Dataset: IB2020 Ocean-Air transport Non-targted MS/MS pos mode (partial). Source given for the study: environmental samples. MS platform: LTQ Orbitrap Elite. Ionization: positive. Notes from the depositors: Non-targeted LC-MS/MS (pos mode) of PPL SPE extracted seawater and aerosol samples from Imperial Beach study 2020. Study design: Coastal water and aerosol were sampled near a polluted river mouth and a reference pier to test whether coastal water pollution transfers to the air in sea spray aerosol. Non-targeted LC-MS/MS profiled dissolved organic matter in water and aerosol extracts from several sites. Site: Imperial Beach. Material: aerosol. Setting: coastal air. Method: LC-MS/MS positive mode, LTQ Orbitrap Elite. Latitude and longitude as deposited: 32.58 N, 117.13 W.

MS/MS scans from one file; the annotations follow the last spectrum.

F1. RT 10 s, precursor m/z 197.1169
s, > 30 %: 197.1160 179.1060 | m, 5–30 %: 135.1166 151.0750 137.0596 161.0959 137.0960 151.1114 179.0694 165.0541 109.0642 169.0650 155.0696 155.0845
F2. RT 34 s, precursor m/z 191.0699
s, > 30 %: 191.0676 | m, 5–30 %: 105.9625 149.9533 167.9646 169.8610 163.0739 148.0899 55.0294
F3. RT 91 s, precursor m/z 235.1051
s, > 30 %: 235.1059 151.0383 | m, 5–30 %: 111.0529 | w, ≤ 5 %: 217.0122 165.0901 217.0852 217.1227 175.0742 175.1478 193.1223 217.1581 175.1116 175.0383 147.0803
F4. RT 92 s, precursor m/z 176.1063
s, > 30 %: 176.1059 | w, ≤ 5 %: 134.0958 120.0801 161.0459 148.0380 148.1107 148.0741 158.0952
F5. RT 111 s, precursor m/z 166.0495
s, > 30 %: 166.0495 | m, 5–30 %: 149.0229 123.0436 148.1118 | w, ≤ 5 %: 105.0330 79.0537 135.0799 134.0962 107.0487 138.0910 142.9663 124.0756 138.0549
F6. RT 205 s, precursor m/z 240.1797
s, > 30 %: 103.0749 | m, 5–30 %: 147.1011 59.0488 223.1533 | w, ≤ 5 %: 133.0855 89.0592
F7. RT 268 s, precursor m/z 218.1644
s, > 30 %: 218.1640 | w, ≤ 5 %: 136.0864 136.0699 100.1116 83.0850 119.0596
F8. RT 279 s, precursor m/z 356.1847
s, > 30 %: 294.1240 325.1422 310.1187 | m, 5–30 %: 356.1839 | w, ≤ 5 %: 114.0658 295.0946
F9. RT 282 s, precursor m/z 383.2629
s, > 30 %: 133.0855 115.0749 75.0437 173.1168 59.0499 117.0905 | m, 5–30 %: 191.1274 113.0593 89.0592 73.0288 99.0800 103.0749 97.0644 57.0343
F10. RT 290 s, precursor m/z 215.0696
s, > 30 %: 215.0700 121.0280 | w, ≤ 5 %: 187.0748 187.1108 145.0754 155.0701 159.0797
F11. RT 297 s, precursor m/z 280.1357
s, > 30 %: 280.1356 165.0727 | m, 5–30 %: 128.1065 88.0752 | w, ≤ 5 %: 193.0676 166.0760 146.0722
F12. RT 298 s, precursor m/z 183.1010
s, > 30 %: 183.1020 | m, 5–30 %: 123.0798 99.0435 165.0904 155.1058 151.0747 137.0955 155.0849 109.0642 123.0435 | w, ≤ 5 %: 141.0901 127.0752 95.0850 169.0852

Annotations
F1 (197.1169): Ion formula C11H17O3+; adduct and structure open. Estimated probability 1.00.
Annotated peaks: 197.1160: C11H17O3+ (precursor); 179.1060: C11H15O2+ (H2O lost); 161.0959: C11H13O+ (2 H2O lost); 155.0696: C8H11O3+ (C3H6 lost); 151.1114: C10H15O+ (CH2O2 lost); 151.0750: C9H11O2+ (C2H6O lost); 137.0960: C9H13O+ (C2H4O2 lost); 137.0596: C8H9O2+ (C3H8O lost); 135.1166: C10H15+ (CH2O3 lost); 109.0642: C7H9O+ (C4H8O2 lost)
F2 (191.0699): Unknown.
F3 (235.1051): Not annotated.
F4 (176.1063): Ion formula C11H14NO+; adduct and structure open.
Annotated peaks: 176.1059: C11H14NO+ (precursor); 158.0952: C11H12N+ (H2O lost); 148.1107: C10H14N+ (CO lost); 148.0741: C9H10NO+ (C2H4 lost); 134.0958: C9H12N+ (C2H2O lost); 120.0801: C8H10N+ (C3H4O lost)
F5 (166.0495): Ion formula C8H8NO3+; adduct and structure open. Estimated probability 1.00.
Annotated peaks: 166.0495: C8H8NO3+ (precursor); 149.0229: C8H5O3+ (NH3 lost); 123.0436: C7H7O2+ (HNCO lost); 107.0487: C7H7O+ (CHNO2 lost); 105.0330: C7H5O+ (CH3NO2 lost); 79.0537: C6H7+ (C2HNO3 lost)
F6 (240.1797): Tetraglyme, COCCOCCOCCOCCOC; C10H22O5, [M+NH4]+. No standard was run. Class: Organooxygen compounds.
Possible structures for C10H22O5 [M+NH4]+ (probability): Tetraglyme, COCCOCCOCCOCCOC: 98%; none of these: 2%
Annotated peaks: 223.1533: C10H23O5+ (NH3 lost); 147.1011: C7H15O3+ (piece *CCOCCOCCOC); 103.0749: C5H11O2+ (piece *CCOCCOC); 59.0488: C3H7O+ (C7H19NO4 lost)
F7 (218.1644): Ion C13H20N3+, likely [M+H]+ of C13H19N3; structure open. Estimated probability 0.95.
Possible structures for C13H19N3 [M+H]+ (probability): 2-cyclohexyl-1-phenylguanidine, NC(=NC1CCCCC1)Nc1ccccc1: 13%; none of these: 87%
Annotated peaks: 218.1640: C13H20N3+ (precursor); 136.0864: C7H10N3+ (C6H10 lost); 119.0596: C7H7N2+ (C6H13N lost); 100.1116: C6H14N+ (C7H6N2 lost); 83.0850: C6H11+ (C7H9N3 lost)
F8 (356.1847): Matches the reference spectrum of Glaucine. Formula C21H25NO4, ion [M+H]+, structure c1c2c(cc(OC)c1OC)-c1c(OC)c(OC)cc3c1C(C2)N(C)CC3. Class: Aporphines.
Annotated peaks: 356.1839: C21H26NO4+ (precursor); 325.1422: C20H21O4+ (CH5N lost); 310.1187: C19H18O4+•; 294.1240: C19H18O3+•
F9 (383.2629): Ion C18H39O8+, likely [M+H]+ of C18H38O8; structure open. Class: Organooxygen compounds.
Annotated peaks: 191.1274: C9H19O4+ (C9H20O4 lost); 173.1168: C9H17O3+; 133.0855: C6H13O3+; 117.0905: C6H13O2+; 115.0749: C6H11O2+; 113.0593: C6H9O2+; 103.0749: C5H11O2+; 99.0800: C6H11O+; 97.0644: C6H9O+; 89.0592: C4H9O2+; 75.0437: C3H7O2+; 73.0288: C3H5O2+
F10 (215.0696): Ion formula C13H11O3+; adduct and structure open. Estimated probability 1.00.
Annotated peaks: 215.0700: C13H11O3+ (precursor); 187.0748: C12H11O2+ (CO lost); 121.0280: C7H5O2+ (C6H6O lost)
F11 (280.1357): 2-Methyl-4'-(methylthio)-2-morpholinopropiophenone, CSc1ccc(C(=O)C(C)(C)N2CCOCC2)cc1; C15H21NO2S, [M+H]+. No standard was run. Class: Benzene and substituted derivatives.
Possible structures for C15H21NO2S [M+H]+ (probability): 2-Methyl-4'-(methylthio)-2-morpholinopropiophenone, CSc1ccc(C(=O)C(C)(C)N2CCOCC2)cc1: 100%; none of these: 0%
Annotated peaks: 280.1356: C15H22NO2S+ (precursor); 193.0676: C11H13OS+ (piece *C(C)(C)C(=O)c1ccc(SC)cc1); 165.0727: C10H13S+ (C5H9NO2 lost); 128.1065: C7H14NO+ (piece *C(C)(C)N1CCOCC1); 88.0752: C4H10NO+ (piece *N1CCOCC1)
F12 (183.1010): No confident match or formula.
